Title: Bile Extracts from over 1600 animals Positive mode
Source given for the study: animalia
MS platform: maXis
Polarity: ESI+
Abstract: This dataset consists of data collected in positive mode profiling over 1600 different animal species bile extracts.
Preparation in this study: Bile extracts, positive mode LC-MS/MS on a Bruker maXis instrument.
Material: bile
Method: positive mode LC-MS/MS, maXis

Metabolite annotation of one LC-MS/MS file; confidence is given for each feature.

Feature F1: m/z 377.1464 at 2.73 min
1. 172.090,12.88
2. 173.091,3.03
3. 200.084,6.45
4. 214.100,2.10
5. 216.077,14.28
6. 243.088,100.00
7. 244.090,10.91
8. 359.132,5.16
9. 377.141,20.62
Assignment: Formula C17H20N4O6, ion [M+H]+. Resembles Riboflavin (Cc1cc2nc3c(=O)[nH]c(=O)nc-3n(CC(O)C(O)C(O)CO)c2cc1C) but not peak for peak; possibly an isomer.
Fragment ions: 216.077 C11H10N3O2+; 243.088 C12H11N4O2+; 377.141 C17H21N4O6+ (precursor)

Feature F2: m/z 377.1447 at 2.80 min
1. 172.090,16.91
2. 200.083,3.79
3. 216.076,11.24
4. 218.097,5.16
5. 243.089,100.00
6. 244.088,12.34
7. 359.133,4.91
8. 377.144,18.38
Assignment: C17H20N4O6, seen as [M+H]+. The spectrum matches Riboflavin, c1(=O)[nH]c(=O)nc2n(CC(O)C(O)C(O)CO)c3cc(C)c(C)cc3nc1-2 (MSI level 2).
Fragment ions: 243.089 C12H11N4O2+ (*n1c2nc(=O)[nH]c(=O)c-2nc2cc(C)c(C)cc21); 359.133 C17H19N4O5+ loss of H2O; 377.144 C17H21N4O6+ (precursor)

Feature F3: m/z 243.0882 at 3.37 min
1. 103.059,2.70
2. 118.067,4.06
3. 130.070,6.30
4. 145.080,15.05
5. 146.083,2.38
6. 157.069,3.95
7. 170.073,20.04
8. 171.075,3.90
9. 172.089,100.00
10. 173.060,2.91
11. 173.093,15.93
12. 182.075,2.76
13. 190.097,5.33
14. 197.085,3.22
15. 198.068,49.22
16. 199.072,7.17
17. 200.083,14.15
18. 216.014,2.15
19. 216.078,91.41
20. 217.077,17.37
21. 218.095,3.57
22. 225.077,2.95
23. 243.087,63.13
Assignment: C12H10N4O2, seen as [M+H]+. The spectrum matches lumichrome, Cc1cc2nc3[nH]c(=O)[nH]c(=O)c3nc2cc1C (MSI level 2). Belongs to Pteridines and derivatives.
Fragment ions: 200.083 C11H10N3O+ loss of HNCO; 216.078 C11H10N3O2+ loss of HCN; 243.087 C12H11N4O2+ (precursor)

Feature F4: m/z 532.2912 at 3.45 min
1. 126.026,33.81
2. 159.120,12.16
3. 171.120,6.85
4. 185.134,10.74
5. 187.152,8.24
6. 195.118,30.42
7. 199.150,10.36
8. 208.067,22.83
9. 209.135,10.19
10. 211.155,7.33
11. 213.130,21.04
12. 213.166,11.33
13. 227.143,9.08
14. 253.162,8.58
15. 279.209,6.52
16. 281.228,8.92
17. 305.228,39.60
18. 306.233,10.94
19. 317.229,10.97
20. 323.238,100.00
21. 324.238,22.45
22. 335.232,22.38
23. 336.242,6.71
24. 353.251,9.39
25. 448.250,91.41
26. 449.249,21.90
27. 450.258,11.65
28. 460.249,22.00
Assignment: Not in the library, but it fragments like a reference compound (CC(CC(=O)NCCS(=O)(=O)O)C1CCC2C3C(O)CC4CC(O)CCC4(C)C3CC(O)C12C) offset by +30.0106 = +CH2O. Likely C26H45NO8S, observed as [M+H]+. Treat the relationship as a lead only.
Fragment ions: 159.120 C9H19S+; 171.120 C10H19S+; 187.152 C11H23S+; 195.118 C15H15+; 213.130 C12H21OS+; 213.166 C13H25S+; 227.143 C16H19O+; 279.209 C21H27+; 448.250 C25H38NO4S+ loss of CH8O4; 460.249 C26H38NO4S+ loss of H8O4

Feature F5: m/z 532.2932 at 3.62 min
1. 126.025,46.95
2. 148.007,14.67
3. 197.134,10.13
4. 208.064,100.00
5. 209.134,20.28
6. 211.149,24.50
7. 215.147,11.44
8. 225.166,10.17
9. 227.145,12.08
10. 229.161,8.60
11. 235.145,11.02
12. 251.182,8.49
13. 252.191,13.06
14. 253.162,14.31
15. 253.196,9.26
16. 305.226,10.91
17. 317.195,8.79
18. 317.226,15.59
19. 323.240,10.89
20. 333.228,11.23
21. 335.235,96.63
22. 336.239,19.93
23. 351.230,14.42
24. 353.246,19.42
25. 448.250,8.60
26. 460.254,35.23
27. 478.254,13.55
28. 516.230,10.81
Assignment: Ion C26H46NO8S+, likely [M+H]+ of C26H45NO8S; structure open. Class: Steroids and steroid derivatives.
Fragment ions: 148.007 C4H6NO3S+; 197.134 C15H17+; 208.064 C7H14NO4S+; 209.134 C16H17+; 211.149 C16H19+; 215.147 C12H23OS+; 225.166 C14H25S+; 227.145 C13H23OS+; 229.161 C13H25OS+; 251.182 C16H27S+; 253.196 C19H25+; 305.226 C23H29+; 317.195 C16H29O6+; 317.226 C24H29+; 333.228 C17H33O6+; 335.235 C24H31O+; 351.230 C24H31O2+; 353.246 C24H33O2+; 448.250 C25H38NO4S+ loss of CH8O4; 460.254 C26H38NO4S+ loss of H8O4

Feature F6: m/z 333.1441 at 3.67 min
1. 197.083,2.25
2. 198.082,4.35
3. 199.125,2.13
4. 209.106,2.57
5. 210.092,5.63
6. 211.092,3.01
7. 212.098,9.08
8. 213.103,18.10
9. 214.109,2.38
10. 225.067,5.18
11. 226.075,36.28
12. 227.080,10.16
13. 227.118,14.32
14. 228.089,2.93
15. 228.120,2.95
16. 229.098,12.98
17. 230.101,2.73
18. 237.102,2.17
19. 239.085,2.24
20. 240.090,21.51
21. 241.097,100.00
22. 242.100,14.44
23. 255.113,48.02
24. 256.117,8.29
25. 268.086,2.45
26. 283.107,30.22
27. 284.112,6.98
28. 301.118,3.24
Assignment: Ion C17H21N2O5+, likely [M+H]+ of C17H20N2O5; structure open.
Fragment ions: 210.092 C14H12NO+; 213.103 C13H13N2O+; 227.118 C14H15N2O+; 229.098 C13H13N2O2+; 241.097 C14H13N2O2+ loss of C3H8O3; 255.113 C15H15N2O2+ loss of C2H6O3; 283.107 C16H15N2O3+ loss of CH6O2

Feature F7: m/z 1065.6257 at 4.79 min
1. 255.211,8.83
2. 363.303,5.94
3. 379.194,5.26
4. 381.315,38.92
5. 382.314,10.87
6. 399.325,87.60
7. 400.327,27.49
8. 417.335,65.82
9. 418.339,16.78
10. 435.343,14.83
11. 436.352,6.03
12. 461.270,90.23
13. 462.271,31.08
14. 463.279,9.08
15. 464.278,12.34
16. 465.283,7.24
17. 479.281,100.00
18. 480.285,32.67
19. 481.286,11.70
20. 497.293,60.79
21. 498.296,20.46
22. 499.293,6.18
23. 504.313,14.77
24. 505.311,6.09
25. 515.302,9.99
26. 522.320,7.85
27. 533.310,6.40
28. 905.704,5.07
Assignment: The ion is C54H97O16S2+. Class: Steroids and steroid derivatives.
Chance of each structure for C27H48O8S [2M+H]+: 0.07 CC(CCCC(C)C1CCC2C3C(O)CC4CC(O)C(O)CC4(C)C3CC(O)C12C)COS(=O)(=O)O (in silico); 0.04 CC(CCCC(C)C1CC(O)C2C3CC(O)C4(O)CC(O)CCC4(C)C3CCC12C)COS(=O)(=O)O; 0.89 other
Fragment ions: 255.211 C19H27+; 363.303 C27H39+; 381.315 C27H41O+; 399.325 C27H43O2+; 417.335 C27H45O3+

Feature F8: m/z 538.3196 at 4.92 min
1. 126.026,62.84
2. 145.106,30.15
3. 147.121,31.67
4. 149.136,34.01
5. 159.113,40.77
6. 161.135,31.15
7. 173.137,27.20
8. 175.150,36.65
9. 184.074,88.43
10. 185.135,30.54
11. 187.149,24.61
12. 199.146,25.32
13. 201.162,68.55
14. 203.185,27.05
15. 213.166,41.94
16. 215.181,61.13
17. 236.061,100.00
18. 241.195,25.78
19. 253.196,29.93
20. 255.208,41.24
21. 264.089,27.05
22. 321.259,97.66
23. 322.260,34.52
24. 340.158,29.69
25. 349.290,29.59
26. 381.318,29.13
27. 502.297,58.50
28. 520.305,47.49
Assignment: Formula only (level 4): ion C29H48NO6S+; adduct uncertain.
Fragment ions: 161.135 C9H21S+; 184.074 C12H10NO+; 185.135 C11H21S+; 187.149 C14H19+; 199.146 C15H19+; 201.162 C15H21+; 213.166 C13H25S+; 215.181 C13H27S+; 236.061 C8H14NO5S+; 241.195 C18H25+; 253.196 C19H25+; 264.089 C10H18NO5S+; 340.158 C17H26NO4S+; 502.297 C29H44NO4S+ loss of 2 H2O; 520.305 C29H46NO5S+ loss of H2O

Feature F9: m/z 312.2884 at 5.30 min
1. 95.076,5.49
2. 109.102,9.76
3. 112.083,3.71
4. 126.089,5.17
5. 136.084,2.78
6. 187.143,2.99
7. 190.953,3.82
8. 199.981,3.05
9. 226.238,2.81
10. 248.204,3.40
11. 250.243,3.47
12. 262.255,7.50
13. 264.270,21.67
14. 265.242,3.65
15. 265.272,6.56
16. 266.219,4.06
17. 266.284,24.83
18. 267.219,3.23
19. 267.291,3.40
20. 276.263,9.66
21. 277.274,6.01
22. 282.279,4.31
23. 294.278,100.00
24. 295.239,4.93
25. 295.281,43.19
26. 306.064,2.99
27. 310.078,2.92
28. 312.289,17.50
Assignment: The ion is C19H38NO2+.
Fragment ions: 109.102 C8H13+; 262.255 C18H32N+ loss of CH6O2; 264.270 C18H34N+ loss of CH4O2; 266.284 C18H36N+ loss of CH2O2; 282.279 C18H36NO+ loss of CH2O; 294.278 C19H36NO+ loss of H2O; 312.289 C19H38NO2+ (precursor)

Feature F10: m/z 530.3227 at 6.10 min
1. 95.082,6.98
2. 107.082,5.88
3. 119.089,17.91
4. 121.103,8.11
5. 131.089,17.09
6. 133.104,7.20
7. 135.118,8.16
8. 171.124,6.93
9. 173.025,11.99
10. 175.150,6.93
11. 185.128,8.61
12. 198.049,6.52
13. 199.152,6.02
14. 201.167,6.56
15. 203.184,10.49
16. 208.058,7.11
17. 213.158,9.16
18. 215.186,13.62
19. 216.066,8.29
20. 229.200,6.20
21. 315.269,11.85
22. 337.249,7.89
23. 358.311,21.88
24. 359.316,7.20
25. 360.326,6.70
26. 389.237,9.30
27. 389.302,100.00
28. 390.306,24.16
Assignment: Lipid: LPE 22:4 (C27H48NO7P, [M+H]+).
Fragment ions: 135.118 C10H15+; 216.066 C12H10NO3+; 315.269 C22H35O+; 337.249 C17H38O4P+; 358.311 C24H40NO+; 360.326 C24H42NO+

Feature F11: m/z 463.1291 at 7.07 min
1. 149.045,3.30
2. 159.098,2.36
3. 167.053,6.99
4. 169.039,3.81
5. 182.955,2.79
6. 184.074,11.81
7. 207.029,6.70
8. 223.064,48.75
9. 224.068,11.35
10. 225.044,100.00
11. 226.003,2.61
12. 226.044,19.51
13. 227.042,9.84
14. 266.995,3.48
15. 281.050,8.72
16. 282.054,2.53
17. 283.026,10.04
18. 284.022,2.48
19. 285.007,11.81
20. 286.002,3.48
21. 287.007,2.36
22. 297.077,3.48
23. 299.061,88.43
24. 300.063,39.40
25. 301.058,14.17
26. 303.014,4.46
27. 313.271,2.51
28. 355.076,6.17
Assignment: The ion is C23H22F3N2O3S+.
Fragment ions: 299.061 C16H9F2N2O2+; 355.076 C21H14F3S+

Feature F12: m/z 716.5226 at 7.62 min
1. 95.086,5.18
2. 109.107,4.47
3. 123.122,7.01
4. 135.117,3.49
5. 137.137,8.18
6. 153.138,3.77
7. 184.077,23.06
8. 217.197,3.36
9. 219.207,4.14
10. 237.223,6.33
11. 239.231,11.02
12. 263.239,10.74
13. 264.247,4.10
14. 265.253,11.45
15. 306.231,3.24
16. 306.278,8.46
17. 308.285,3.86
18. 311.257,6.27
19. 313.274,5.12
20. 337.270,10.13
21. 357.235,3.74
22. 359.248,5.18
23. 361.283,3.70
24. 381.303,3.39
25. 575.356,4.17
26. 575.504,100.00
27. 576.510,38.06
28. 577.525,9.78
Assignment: The ion is C39H75NO8P+. Class: Glycerophospholipids.
Fragment ions: 95.086 C7H11+; 184.077 C12H10NO+; 263.239 C18H31O+; 265.253 C18H33O+; 306.278 C20H36NO+; 311.257 C19H35O3+; 313.274 C19H37O3+; 575.504 C37H67O4+

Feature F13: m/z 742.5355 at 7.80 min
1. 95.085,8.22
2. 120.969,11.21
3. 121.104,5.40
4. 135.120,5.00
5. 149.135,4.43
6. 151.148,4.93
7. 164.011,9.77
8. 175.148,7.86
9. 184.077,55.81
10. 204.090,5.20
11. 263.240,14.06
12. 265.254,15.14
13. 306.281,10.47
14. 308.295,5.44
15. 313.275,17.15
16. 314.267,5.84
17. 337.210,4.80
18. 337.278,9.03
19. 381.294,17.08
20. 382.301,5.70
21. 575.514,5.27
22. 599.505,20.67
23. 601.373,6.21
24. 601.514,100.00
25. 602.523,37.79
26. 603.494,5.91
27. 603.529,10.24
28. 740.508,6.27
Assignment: The ion is C41H77NO8P+.
Fragment ions: 95.085 C7H11+; 120.969 C2H2O4P+; 151.148 C11H19+; 164.011 C4H7NO4P+; 175.148 C13H19+; 265.254 C18H33O+; 306.281 C20H36NO+; 308.295 C20H38NO+; 313.275 C19H37O3+; 314.267 C18H36NO3+; 575.514 C34H72O4P+; 599.505 C39H67O4+; 602.523 C35H73NO4P+

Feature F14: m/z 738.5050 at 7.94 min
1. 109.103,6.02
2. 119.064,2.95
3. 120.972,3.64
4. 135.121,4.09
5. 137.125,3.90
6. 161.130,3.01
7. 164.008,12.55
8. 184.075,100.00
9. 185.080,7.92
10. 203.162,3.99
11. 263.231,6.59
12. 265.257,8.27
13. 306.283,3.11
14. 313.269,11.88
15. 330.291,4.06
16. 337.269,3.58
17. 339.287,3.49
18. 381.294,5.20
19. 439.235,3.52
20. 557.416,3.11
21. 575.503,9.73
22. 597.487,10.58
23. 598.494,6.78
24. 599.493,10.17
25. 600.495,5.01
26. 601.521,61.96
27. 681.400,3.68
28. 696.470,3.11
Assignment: The ion is C41H73NO8P+. Class: Glycerophospholipids.
Fragment ions: 184.075 C12H10NO+; 575.503 C37H67O4+; 597.487 C39H65O4+; 598.494 C35H69NO4P+; 601.521 C39H69O4+

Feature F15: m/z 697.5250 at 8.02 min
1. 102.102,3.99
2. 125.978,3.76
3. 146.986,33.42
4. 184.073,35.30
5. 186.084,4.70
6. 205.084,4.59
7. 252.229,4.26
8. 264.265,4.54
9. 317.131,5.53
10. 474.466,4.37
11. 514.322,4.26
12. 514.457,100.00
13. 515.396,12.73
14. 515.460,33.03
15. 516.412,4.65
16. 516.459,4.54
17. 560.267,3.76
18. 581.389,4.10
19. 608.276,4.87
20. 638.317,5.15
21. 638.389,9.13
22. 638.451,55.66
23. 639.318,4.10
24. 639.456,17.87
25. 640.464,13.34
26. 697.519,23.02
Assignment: Ion C37H75N2NaO6P+, likely [M+Na]+ of C37H75N2O6P; structure open.
Fragment ions: 252.229 C14H31NNaO+; 264.265 C16H35NNa+; 516.412 C27H60NNaO4P+; 638.451 C34H66NNaO6P+ loss of C3H9N; 640.464 C34H68NNaO6P+ loss of C3H7N; 697.519 C37H75N2NaO6P+ (precursor)

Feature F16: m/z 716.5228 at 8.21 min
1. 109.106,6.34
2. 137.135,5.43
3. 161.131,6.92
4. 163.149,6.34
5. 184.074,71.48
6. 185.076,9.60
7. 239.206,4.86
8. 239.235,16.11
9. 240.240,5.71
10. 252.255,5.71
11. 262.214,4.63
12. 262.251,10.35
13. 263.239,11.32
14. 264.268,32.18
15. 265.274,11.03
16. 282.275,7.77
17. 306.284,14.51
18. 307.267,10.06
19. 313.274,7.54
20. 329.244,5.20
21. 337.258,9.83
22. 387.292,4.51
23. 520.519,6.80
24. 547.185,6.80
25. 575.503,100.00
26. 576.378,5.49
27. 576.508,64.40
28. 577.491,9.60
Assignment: The ion is C39H75NO8P+. Class: Glycerophospholipids.
Fragment ions: 161.131 C12H17+; 163.149 C12H19+; 184.074 C5H15NO4P+; 239.235 C16H31O+; 262.251 C18H32N+; 264.268 C18H34N+; 313.274 C19H37O3+; 575.503 C37H67O4+; 576.508 C33H71NO4P+

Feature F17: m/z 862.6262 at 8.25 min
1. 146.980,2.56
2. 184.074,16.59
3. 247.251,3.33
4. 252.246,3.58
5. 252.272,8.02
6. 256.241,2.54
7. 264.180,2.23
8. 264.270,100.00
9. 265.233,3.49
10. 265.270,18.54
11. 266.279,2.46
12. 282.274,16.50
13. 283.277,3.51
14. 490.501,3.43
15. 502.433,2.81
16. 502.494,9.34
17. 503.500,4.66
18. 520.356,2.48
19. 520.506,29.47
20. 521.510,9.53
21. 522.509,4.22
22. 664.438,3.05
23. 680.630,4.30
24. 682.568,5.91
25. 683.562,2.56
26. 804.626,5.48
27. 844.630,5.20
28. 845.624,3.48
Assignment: Level 3: C46H87NO13 | [M+H]+ | Hex2Cer 18:1;O2/16:0 or isomer. Class: dihexosylceramide.
Fragment ions: 264.270 C18H34N+; 490.501 C33H64NO+

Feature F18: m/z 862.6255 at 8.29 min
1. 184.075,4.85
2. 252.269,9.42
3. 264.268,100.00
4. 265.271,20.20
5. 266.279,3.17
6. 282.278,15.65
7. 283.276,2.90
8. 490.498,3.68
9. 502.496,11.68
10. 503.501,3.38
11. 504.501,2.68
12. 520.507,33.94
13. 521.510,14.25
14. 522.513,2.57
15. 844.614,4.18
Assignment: [M+H]+ of Hex2Cer 18:1;O2/16:0, C46H87NO13; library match, given at the level the spectrum supports. Class: dihexosylceramide.
Fragment ions: 252.269 C17H34N+; 264.268 C18H34N+; 282.278 C18H36NO+; 490.498 C33H64NO+; 502.496 C34H64NO+; 520.507 C34H66NO2+; 844.614 C46H86NO12+ loss of H2O

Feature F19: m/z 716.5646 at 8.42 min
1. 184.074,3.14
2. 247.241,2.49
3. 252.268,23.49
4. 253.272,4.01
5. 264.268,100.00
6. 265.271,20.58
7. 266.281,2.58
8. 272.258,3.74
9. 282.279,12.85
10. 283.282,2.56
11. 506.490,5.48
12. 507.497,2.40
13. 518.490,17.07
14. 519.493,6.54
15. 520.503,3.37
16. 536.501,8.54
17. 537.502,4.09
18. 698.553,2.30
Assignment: Ion C40H78NO9+, likely [M+H]+ of C40H77NO9; structure open. Class: Sphingolipids.
Fragment ions: 252.268 C17H34N+; 264.268 C18H34N+; 282.279 C18H36NO+; 506.490 C33H64NO2+; 518.490 C34H64NO2+; 536.501 C34H66NO3+

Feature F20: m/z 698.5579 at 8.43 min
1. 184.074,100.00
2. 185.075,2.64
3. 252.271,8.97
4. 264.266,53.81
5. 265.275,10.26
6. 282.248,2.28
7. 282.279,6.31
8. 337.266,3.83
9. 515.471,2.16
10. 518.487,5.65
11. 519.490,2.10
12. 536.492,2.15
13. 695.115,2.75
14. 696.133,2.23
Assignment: HexCer 18:1;O2/16:1, C40H75NO8, [M+H]+; hexosylceramide by its class-specific fragments.
Fragment ions: 282.279 C18H36NO+

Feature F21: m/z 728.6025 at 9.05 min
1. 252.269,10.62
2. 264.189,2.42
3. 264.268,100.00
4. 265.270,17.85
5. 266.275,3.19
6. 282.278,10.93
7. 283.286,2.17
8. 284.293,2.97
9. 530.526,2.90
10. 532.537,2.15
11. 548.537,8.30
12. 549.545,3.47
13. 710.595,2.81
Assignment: Fragments are those of a hexosylceramide. Mass fits HexCer 18:1;O2/18:0, C42H81NO8, as [M+H]+.
Fragment ions: 252.269 C17H34N+; 264.268 C18H34N+; 282.278 C18H36NO+; 548.537 C36H70NO2+

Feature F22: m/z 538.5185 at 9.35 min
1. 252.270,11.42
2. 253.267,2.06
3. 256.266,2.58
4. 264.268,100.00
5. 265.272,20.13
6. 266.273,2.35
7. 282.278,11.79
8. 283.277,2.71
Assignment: ceramide; Cer 18:1;O2/16:0; C34H67NO3; [M+H]+. Double-bond positions are not determined.
Fragment ions: 252.270 C17H34N+; 264.268 C18H34N+; 282.278 C18H36NO+
